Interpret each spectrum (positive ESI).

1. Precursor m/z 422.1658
Low (below 15%): 67.0547, 80.0363, 119.0492 [C8H7O+], 139.0394, 148.0472, 149.0596 [C9H9O2+], 165.0548 [C9H9O3+], 179.0705 [C10H11O3+], 183.0658, 225.0753 [C11H13O5+], 234.9906, 242.0295, 252.9800, 278.9976, 281.9638, 339.0240. Mid (15-50%): 95.0496 [C6H7O+], 123.0442 [C7H7O2+], 189.0540 [C11H9O3+], 193.0500 [C10H9O4+], 207.0652 [C11H11O4+], 254.9765, 283.9792. High (above 50% of base peak): 147.0439 [C9H7O2+], 175.0387 [C10H7O3+].
Annotation: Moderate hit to Feretoside, COC(=O)C1=COC(OC2OC(CO)C(O)C(O)C2O)C2C(CO)=CC(O)C12; C17H24O11 as [M+NH4]+. The formula is firmer than the structure. Could also be Theviridoside (COC(=O)C1=COC(OC2OC(CO)C(O)C(O)C2O)C2C(CO)=CCC12O). Class: Lipids and lipid-like molecules > Prenol lipids. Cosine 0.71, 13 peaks. Eluted at 1.0 min.

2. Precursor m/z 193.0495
Low (below 15%): 62.0191, 67.0549, 79.0217, 79.0547 [C6H7+], 88.9527, 92.0579, 93.0703, 103.0547 [C8H7+ (C2H2O4 lost)], 105.0701, 107.0494, 109.0651 [C7H9O+ (C3O3 lost)], 110.0604, 116.9297, 120.0525, 123.0442 [C7H7O2+ (C3H2O2 lost)], 133.0284, 133.0647, 134.0599, 135.0439, 137.0597 [C8H9O2+ (C2O2 lost)], 146.0600, 148.0474, 149.0596 [C9H9O2+ (CO2 lost)], 150.9510, 152.1069, 161.0597, 168.9611. Mid (15-50%): 61.0113, 81.0704, 95.0495 [C6H7O+ (C4H2O3 lost)], 165.0546 [C9H9O3+ (CO lost)], 175.0389 [C10H7O3+ (H2O lost)]. High (above 50% of base peak): 91.0546 [C7H7+], 119.0493 [C8H7O+ (C2H2O3 lost)], 147.0439 [C9H7O2+ (CH2O2 lost)], 193.0495 [C10H9O4+ precursor].
Annotation: Tentative: 4-Methylesculetin (C10H8O4, [M+H]+), Cc1cc(=O)oc2cc(O)c(O)cc12, or a close isomer. The spectrum does not separate it from 1,3,6,8-Tetrahydroxynaphthalene (Oc1cc(O)c2c(O)cc(O)cc2c1). Belongs to Phenylpropanoids and polyketides > Coumarins and derivatives. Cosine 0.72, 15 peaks. Co-elutes with scan 1, which gives this ion as a fragment: possibly formed in the source. Eluted at 1.1 min.

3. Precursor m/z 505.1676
Low (below 15%): 138.0630, 204.0560, 294.0862, 325.1046 [C17H18NaO5+], 326.1075, 505.1659 [C23H30NaO11+ precursor]. Mid (15-50%): 137.0596 [C8H9O2+]. High (above 50% of base peak): 203.0524 [C6H12NaO6+].
Annotation: C23H30O11, seen as [M+Na]+. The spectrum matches Hovetrichoside A, C(OC1OC(CO)C(O)C(O)C1O)(c1ccc(O)c(OC)c1)C(CO)c1ccc(O)c(OC)c1 (MSI level 2). Isomers are not excluded. Compound class: Stilbenes. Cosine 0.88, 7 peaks. Eluted at 1.1 min.

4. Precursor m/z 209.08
Low (below 15%): 59.0497, 64.0963, 79.0217, 79.0546 [C6H7+], 81.0703 [C6H9+], 83.0495 [C5H7O+], 91.0547 [C7H7+], 93.0702 [C7H9+], 95.0494 [C6H7O+], 103.0546 [C8H7+], 105.0700 [C8H9+], 106.0413, 107.0494 [C7H7O+], 131.0489 [C9H7O+ (C2H6O3 lost)], 134.9197, 135.0443 [C8H7O2+ (C3H6O2 lost)], 147.0440, 149.0236, 150.0634, 159.0438 [C10H7O2+ (CH6O2 lost)], 163.0386, 163.0747 [C10H11O2+ (CH2O2 lost)], 165.0548 [C9H9O3+ (C2H4O lost)], 166.0618, 167.0697 [C9H11O3+ (C2H2O lost)], 167.9539, 178.0591, 181.0856 [C10H13O3+ (CO lost)], 185.9642, 191.0701 [C11H11O3+ (H2O lost)], 194.0207, 194.0576. Mid (15-50%): 209.0795 [C11H13O4+ precursor]. High (above 50% of base peak): 121.0649 [C8H9O+ (C3H4O3 lost)], 149.0596 [C9H9O2+ (C2H4O2 lost)], 177.0545 [C10H9O3+ (CH4O lost)].
Annotation: [M+H-H2O]+, C11H14O5, COC(=O)C1=COC(O)C2C(CO)=CCC12, Genipin [level 2]. (Prenol lipids). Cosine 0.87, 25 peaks. Eluted at 1.3 min.

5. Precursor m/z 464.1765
Low (below 15%): 61.0290 [C2H5O2+], 81.0337, 87.0443 [C4H7O2+], 114.0911, 123.0445, 131.0490, 133.0495 [C5H9O4+], 149.0595, 161.0592, 163.0759, 165.0535, 177.0553, 179.0689, 203.0703, 257.0514, 297.1123, 407.1871. Mid (15-50%): 57.0341 [C3H5O+], 69.0341 [C4H5O+], 115.0390 [C5H7O3+], 121.0285 [C7H5O2+], 127.0388 [C6H7O3+], 153.0183, 303.0489. High (above 50% of base peak): 73.0289 [C3H5O2+], 85.0289 [C4H5O2+], 97.0286 [C5H5O2+], 137.0596, 151.0387, 153.0543 [C8H9O3+].
Annotation: C19H26O12, [M+NH4]+: Gaultherin or an isomer (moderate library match). COC(=O)c1ccccc1OC1OC(COC2OCC(O)C(O)C2O)C(O)C(O)C1O. Belongs to Organic oxygen compounds / Organooxygen compounds. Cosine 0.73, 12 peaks. Eluted at 1.7 min.

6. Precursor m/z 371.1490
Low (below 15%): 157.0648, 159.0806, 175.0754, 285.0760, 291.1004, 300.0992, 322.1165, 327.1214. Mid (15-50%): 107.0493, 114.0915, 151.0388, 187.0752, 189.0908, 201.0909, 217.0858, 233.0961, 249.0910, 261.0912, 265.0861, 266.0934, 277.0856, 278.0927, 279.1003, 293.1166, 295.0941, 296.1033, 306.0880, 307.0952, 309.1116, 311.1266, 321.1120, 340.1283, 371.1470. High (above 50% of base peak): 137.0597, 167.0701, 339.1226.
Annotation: Unknown. Eluted at 3.0 min.

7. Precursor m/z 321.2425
Low (below 15%): 69.0704, 83.0496, 83.0861 [C6H11+], 105.0702 [C8H9+], 123.1170, 131.0854 [C10H11+], 145.1010, 151.1121 [C10H15O+], 159.1164, 161.1325 [C12H17+], 163.1118 [C11H15O+], 163.1478, 173.1324 [C13H17+], 175.1113, 187.1482 [C14H19+], 189.1275, 229.1586, 257.1902, 267.2096, 285.2217 [C20H29O+ (2 H2O lost)], 289.0870. Mid (15-50%): 81.0704 [C6H9+], 93.0703 [C7H9+], 95.0859 [C7H11+], 107.0857 [C8H11+], 109.0651 [C7H9O+], 109.1013 [C8H13+], 119.0857 [C9H11+], 121.1014, 133.1012, 135.1169, 147.1168, 149.1324 [C11H17+], 175.1480 [C13H19+], 304.2350. High (above 50% of base peak): 303.2316 [C20H31O2+ (H2O lost)].
Annotation: Formula C20H32O3, ion [M+H]+. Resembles 6-Oxocativic acid (CC1=CC(=O)C2C(C)(C)CCCC2(C)C1CCC(C)CC(=O)O) but not peak for peak; possibly an isomer. Alternative with the same formula: CC1=C(CCC(C)CC(=O)O)C2(C)CCCC(C)(C)C2C(=O)C1. Compound class: Lipids and lipid-like molecules / Prenol lipids. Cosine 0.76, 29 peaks. Eluted at 3.9 min.

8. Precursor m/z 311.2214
Mid (15-50%): 69.0341, 69.0706 [C5H9+], 79.0548 [C6H7+], 81.0340, 83.0497 [C5H7O+], 91.0547 [C7H7+], 93.0703 [C7H9+], 105.0701 [C8H9+], 111.0806 [C7H11O+], 119.0857 [C9H11+], 121.1012, 131.0854 [C10H11+], 133.1013, 135.0806 [C9H11O+], 135.1170, 139.1117, 145.1009, 147.1168, 149.0958 [C10H13O+], 193.1224, 195.1382, 275.2012, 293.2105. High (above 50% of base peak): 55.0549 [C4H7+], 67.0548 [C5H7+], 71.0861 [C5H11+], 81.0704 [C6H9+], 83.0860 [C6H11+], 95.0495 [C6H7O+], 95.0858 [C7H11+], 97.1015 [C7H13+], 99.0807 [C6H11O+], 107.0858 [C8H11+], 109.1014 [C8H13+], 125.0962 [C8H13O+], 163.1116 [C11H15O+].
Annotation: Tentative: Sterebin A (C18H30O4, [M+H]+), C1(C)(O)C(O)C(O)C2C(C)(C)CCCC2(C)C1C=CC(C)=O, or a close isomer. Compound class: Prenol lipids. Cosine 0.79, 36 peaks. Eluted at 4.4 min.

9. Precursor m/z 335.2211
Low (below 15%): 55.0547 [C4H7+], 57.0704 [C4H9+], 79.0546 [C6H7+], 111.0803 [C7H11O+], 161.0960 [C11H13O+], 199.1482 [C15H19+], 317.2104 [C20H29O3+ (H2O lost)]. Mid (15-50%): 69.0704 [C5H9+], 81.0704 [C6H9+], 93.0703 [C7H9+], 95.0860 [C7H11+], 105.0701 [C8H9+], 109.0646 [C7H9O+], 109.1013 [C8H13+], 119.0857 [C9H11+], 121.1017, 123.0806 [C8H11O+], 131.0857 [C10H11+], 133.1012, 135.0802 [C9H11O+], 135.1170, 143.0855 [C11H11+], 145.1015, 147.1169, 149.0958 [C10H13O+], 157.1009 [C12H13+], 159.1168, 171.1167 [C13H15+], 173.1324 [C13H17+], 185.1325 [C14H17+], 191.1064 [C12H15O2+], 257.1896 [C18H25O+ (C2H6O3 lost)]. High (above 50% of base peak): 107.0859 [C8H11+], 137.0597 [C8H9O2+], 151.0754 [C9H11O2+], 335.2183.
Annotation: Ion C20H31O4+; neutral C20H30O4, RDBE 6; structure open. Eluted at 4.7 min.

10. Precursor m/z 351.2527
Mid (15-50%): 55.0549 [C4H7+], 57.0341 [C3H5O+], 57.0706 [C4H9+], 69.0704 [C5H9+], 71.0861 [C5H11+], 79.0547 [C6H7+], 83.0858 [C6H11+], 85.1016 [C6H13+], 91.0545 [C7H7+], 99.0807 [C6H11O+], 105.0701 [C8H9+], 109.1014 [C8H13+], 113.0961 [C7H13O+], 121.1011, 135.1168, 145.1010, 147.1166, 149.1324 [C11H17+], 151.1116 [C10H15O+], 157.1010 [C12H13+], 161.1321 [C12H17+], 165.1274 [C11H17O+], 171.1170 [C13H15+], 175.1480 [C13H19+], 179.1428 [C12H19O+], 259.2052 [C18H27O+ (C3H8O3 lost)], 277.2156 [C18H29O2+ (C3H6O2 lost)]. High (above 50% of base peak): 55.0185 [C3H3O+], 67.0548 [C5H7+], 81.0703 [C6H9+], 93.0702 [C7H9+], 95.0858 [C7H11+], 107.0858 [C8H11+], 111.0806 [C7H11O+], 119.0856 [C9H11+], 133.1012.
Annotation: Ion C21H35O4+; neutral C21H34O4, RDBE 5; structure open. Eluted at 4.8 min.

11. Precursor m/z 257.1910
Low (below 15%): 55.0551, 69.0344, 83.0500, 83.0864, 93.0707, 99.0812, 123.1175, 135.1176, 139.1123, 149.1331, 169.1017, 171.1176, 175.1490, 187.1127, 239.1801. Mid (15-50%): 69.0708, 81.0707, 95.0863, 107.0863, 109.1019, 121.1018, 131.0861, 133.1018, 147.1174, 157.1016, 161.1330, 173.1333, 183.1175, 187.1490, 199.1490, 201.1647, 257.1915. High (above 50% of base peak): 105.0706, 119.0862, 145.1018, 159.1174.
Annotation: No confident match or formula. Eluted at 5.1 min.

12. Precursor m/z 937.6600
Low (below 15%): 95.0863 [C7H11+], 119.0863 [C9H11+], 175.1491 [C13H19+], 187.1490 [C14H19+], 189.1647 [C14H21+], 191.1803, 205.1594 [C14H21O+], 217.1600 [C15H21O+], 233.1547 [C15H21O2+], 234.1587, 235.1703 [C15H23O2+], 405.3171 [C29H41O+], 424.3315, 471.3398. Mid (15-50%): 423.3276 [C29H43O2+], 470.3371. High (above 50% of base peak): 469.3336 [C30H45O4+].
Annotation: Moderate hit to 3-oxoglycyrrhetinic acid, CC1(C(=O)O)CCC2(C)CCC3(C)C(=CC(=O)C4C5(C)CCC(=O)C(C)(C)C5CCC43C)C2C1; C30H44O4 as [2M+H]+. The formula is firmer than the structure. (Lipids and lipid-like molecules / Prenol lipids). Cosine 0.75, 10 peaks. Eluted at 6.1 min.

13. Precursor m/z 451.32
Mid (15-50%): 81.0707 [C6H9+], 93.0706 [C7H9+], 105.0706 [C8H9+], 107.0862 [C8H11+], 109.1018 [C8H13+], 119.0861 [C9H11+], 121.1018, 123.1175, 133.1018, 135.1173, 145.1016, 147.1174, 149.1331 [C11H17+], 157.1019 [C12H13+], 159.1174, 161.1329 [C12H17+], 163.1489 [C12H19+], 169.1019 [C13H13+], 171.1176 [C13H15+], 173.1333 [C13H17+], 187.1489 [C14H19+], 189.1646 [C14H21+], 197.1331 [C15H17+], 199.1488 [C15H19+], 201.1648 [C15H21+], 213.1648 [C16H21+], 217.1596 [C15H21O+], 239.1804 [C18H23+], 241.1959 [C18H25+], 253.1959 [C19H25+], 387.3055 [C29H39+ (CH2O2 + H2O lost)], 405.3167 [C29H41O+ (CH2O2 lost)], 433.3130 [C30H41O2+ (H2O lost)]. High (above 50% of base peak): 95.0863 [C7H11+], 151.1123 [C10H15O+], 175.1488 [C13H19+].
Annotation: Best formula C30H42O3 as [M+H]+; not identified further. Eluted at 6.6 min.

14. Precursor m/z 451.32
Mid (15-50%): 69.0344 [C4H5O+], 81.0708 [C6H9+], 93.0707 [C7H9+], 105.0708 [C8H9+], 107.0864 [C8H11+], 109.1020 [C8H13+], 131.0862 [C10H11+], 135.1173, 137.0968 [C9H13O+], 147.1176, 149.0968 [C10H13O+], 149.1331 [C11H17+], 157.1016 [C12H13+], 161.1329 [C12H17+], 163.1488 [C12H19+], 171.1178 [C13H15+], 173.1330 [C13H17+], 177.1647 [C13H21+], 185.1334 [C14H17+], 199.1492 [C15H19+], 213.1643 [C16H21+], 215.1443 [C15H19O+], 215.1794 [C16H23+], 217.1599 [C15H21O+], 405.3180 [C29H41O+ (CH2O2 lost)]. High (above 50% of base peak): 95.0864 [C7H11+], 119.0863 [C9H11+], 121.1020, 133.1018, 145.1017, 159.1176, 175.1489 [C13H19+], 187.1490 [C14H19+], 189.1647 [C14H21+], 201.1646 [C15H21+], 451.3218 [C30H43O3+ precursor].
Annotation: Formula only (level 4): C30H42O3, [M+H]+. Eluted at 7.1 min.

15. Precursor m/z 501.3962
Low (below 15%): 67.0550 [C5H7+], 69.0706 [C5H9+], 81.0706 [C6H9+], 93.0704 [C7H9+], 97.1013, 105.0702 [C8H9+], 107.0860 [C8H11+], 109.0648, 109.1017 [C8H13+], 119.0860 [C9H11+], 121.1015, 123.1171, 133.1013, 145.1013, 147.1171, 149.1329 [C11H17+], 159.1169, 161.1327 [C12H17+], 163.1487 [C12H19+], 173.1330 [C13H17+], 175.1488 [C13H19+], 177.1643 [C13H21+], 187.1486 [C14H19+], 190.1676, 191.1799, 199.1480, 202.1677, 203.1799 [C15H23+], 215.1800 [C16H23+], 220.1781, 483.3826 [C32H51O3+ (H2O lost)]. Mid (15-50%): 95.0861 [C7H11+], 135.1170, 189.1641 [C14H21+], 201.1642 [C15H21+]. High (above 50% of base peak): 219.1747 [C15H23O+].
Annotation: [M+H]+ of C32H52O4; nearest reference CC(=O)OC(C)(C)C1CCC(C)(C2CCC3(C)C2CCC2C4(C)CCC(=O)C(C)(C)C4CCC23C)O1, or a close isomer. Compound class: Lipids and lipid-like molecules > Steroids and steroid derivatives. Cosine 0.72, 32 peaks. Eluted at 7.5 min.

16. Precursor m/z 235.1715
Low (below 15%): 55.0555, 69.0712, 81.0710 [C6H9+], 83.0868, 93.0712 [C7H9+], 105.0713 [C8H9+], 107.0868 [C8H11+], 109.1024 [C8H13+], 111.0816, 120.0902, 121.1025, 133.1025, 135.1181, 139.0767, 147.1183, 149.1341 [C11H17+ (C4H6O2 lost)], 153.0925, 161.1342 [C12H17+ (C3H6O2 lost)], 165.0926 [C10H13O2+ (C5H10 lost)], 167.1085 [C10H15O2+ (C5H8 lost)], 175.1500, 190.1690, 191.1814, 207.1764 [C14H23O+ (CO lost)], 217.1611 [C15H21O+ (H2O lost)], 235.1715 [C15H23O2+ precursor]. Mid (15-50%): 95.0869 [C7H11+], 119.0869 [C9H11+]. High (above 50% of base peak): 189.1656 [C14H21+ (CH2O2 lost)].
Annotation: Level 3: C15H22O2 | [M+H]+ | 2-[(2R,8S,8aR)-8,8a-dimethyl-2,3,5,6,7,8-hexahydro-1H-naphthalen-2-yl]prop-2-enoic acid or isomer | C=C(C(=O)O)C1CC=C2CCCC(C)C2(C)C1. (Lipids and lipid-like molecules > Prenol lipids). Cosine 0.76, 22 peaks. Eluted at 7.6 min.

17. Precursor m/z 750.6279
Low (below 15%): 55.0551, 57.0708 [C4H9+], 59.0738, 60.0817, 67.0551 [C5H7+], 69.0707 [C5H9+], 71.0864 [C5H11+], 79.0550 [C6H7+], 81.0706 [C6H9+], 83.0862 [C6H11+], 85.1019 [C6H13+], 91.0547, 93.0704 [C7H9+], 95.0862 [C7H11+], 97.1018 [C7H13+], 99.0448 [C5H7O2+], 101.0607 [C5H9O2+], 105.0708, 107.0864 [C8H11+], 109.1018 [C8H13+], 116.0712 [C5H10NO2+], 121.1014, 123.1172, 133.1021, 144.1023 [C7H14NO2+], 158.1178, 167.1075 [C10H15O2+], 236.1500 [C10H22NO5+], 470.3871 [C27H52NO5+], 471.3915, 472.3633, 494.3835 [C29H52NO5+], 495.3913, 575.5057 [C37H67O4+]. Mid (15-50%): 58.0660 [C3H8N+]. High (above 50% of base peak): 750.6273 [C45H84NO7+ precursor].
Annotation: Lipid: DGTS 35:2 (C45H83NO7, [M+H]+). Eluted at 8.0 min.

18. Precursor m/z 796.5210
Low (below 15%): 57.0341 [C3H5O+], 64.0249, 67.0550 [C5H7+], 69.0342 [C4H5O+], 69.0704 [C5H9+], 79.0548 [C6H7+], 83.0495 [C5H7O+], 85.0651 [C5H9O+], 93.0702 [C7H9+], 95.0857 [C7H11+], 97.1014 [C7H13+], 111.0807 [C7H11O+], 121.1013, 125.0600 [C7H9O2+], 126.0997, 135.1170, 139.1118 [C9H15O+], 153.1273 [C10H17O+], 163.1117 [C11H15O+], 182.1256, 184.0731, 185.1171 [C10H17O3+], 200.1357, 236.1492, 567.3625. Mid (15-50%): 81.0704 [C6H9+], 107.0859 [C8H11+], 143.0703 [C7H11O3+], 167.1067 [C10H15O2+], 199.1330 [C11H19O3+]. High (above 50% of base peak): 125.0962 [C8H13O+], 181.1223 [C11H17O2+].
Annotation: Formula C43H70O12, ion [M+NH4]+. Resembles Trinactin (CCC1CC2CCC(O2)C(C)C(=O)OC(CC)CC2CCC(O2)C(C)C(=O)OC(CC)CC2CCC(O2)C(C)C(=O)OC(C)CC2CCC(O2)C(C)C(=O)O1) but not peak for peak; possibly an isomer. Class: Phenylpropanoids and polyketides > Macrolides and analogues. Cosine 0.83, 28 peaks. Eluted at 8.4 min.

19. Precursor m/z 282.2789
Low (below 15%): 63.9052, 83.0494 [C5H7O+], 123.1171, 125.0962 [C8H13O+], 125.1327 [C9H17+], 128.1070 [C7H14NO+], 139.1116 [C9H15O+], 163.1480, 240.2689 [C16H34N+ (C2H2O lost)], 247.2418 [C18H31+ (H2O + NH3 lost)], 265.2528 [C18H33O+ (NH3 lost)]. Mid (15-50%): 55.0549 [C4H7+], 63.9090, 67.0549 [C5H7+], 71.0861 [C5H11+], 81.0704 [C6H9+], 85.1017 [C6H13+], 86.0605 [C4H8NO+], 93.0702 [C7H9+], 95.0858 [C7H11+], 97.0652 [C6H9O+], 100.0760 [C5H10NO+], 107.0858 [C8H11+], 109.1014 [C8H13+], 111.0808 [C7H11O+], 111.1170 [C8H15+], 114.0914 [C6H12NO+], 121.1014, 135.1169, 149.1323 [C11H17+], 282.2787 [C18H36NO+ precursor]. High (above 50% of base peak): 57.0706 [C4H9+], 69.0705 [C5H9+], 83.0860 [C6H11+], 97.1015 [C7H13+], 147.1167.
Annotation: Lipid FA 18:1 amide (C18H35NO, [M+H]+), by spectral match. Class: fatty acid amide. Eluted at 8.6 min.

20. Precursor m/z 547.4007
Low (below 15%): 113.1324, 194.0162, 305.1040, 306.1420. Mid (15-50%): 57.0707 [C4H9+], 63.9246, 71.0862 [C5H11+]. High (above 50% of base peak): 193.0135 [C9H5O5+], 305.1388 [C17H21O5+].
Annotation: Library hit: Tris(2-ethylhexyl)trimellitate; C33H54O6; [M+H]+; C(CC)CC(CC)COC(=O)c1cc(C(=O)OCC(CC)CCCC)ccc1C(=O)OCC(CC)CCCC. No standard was run, so an isomer is possible. Compound class: Benzene and substituted derivatives. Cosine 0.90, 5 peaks. Eluted at 9.5 min.

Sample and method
Source: Euphorbiaceae
Acquired on: Q-Exactive Plus
Preparation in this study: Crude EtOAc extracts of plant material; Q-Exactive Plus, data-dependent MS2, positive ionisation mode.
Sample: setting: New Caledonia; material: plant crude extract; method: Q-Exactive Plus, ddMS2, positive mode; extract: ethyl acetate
Data set: New Caledonian Euphorbiaceae part1
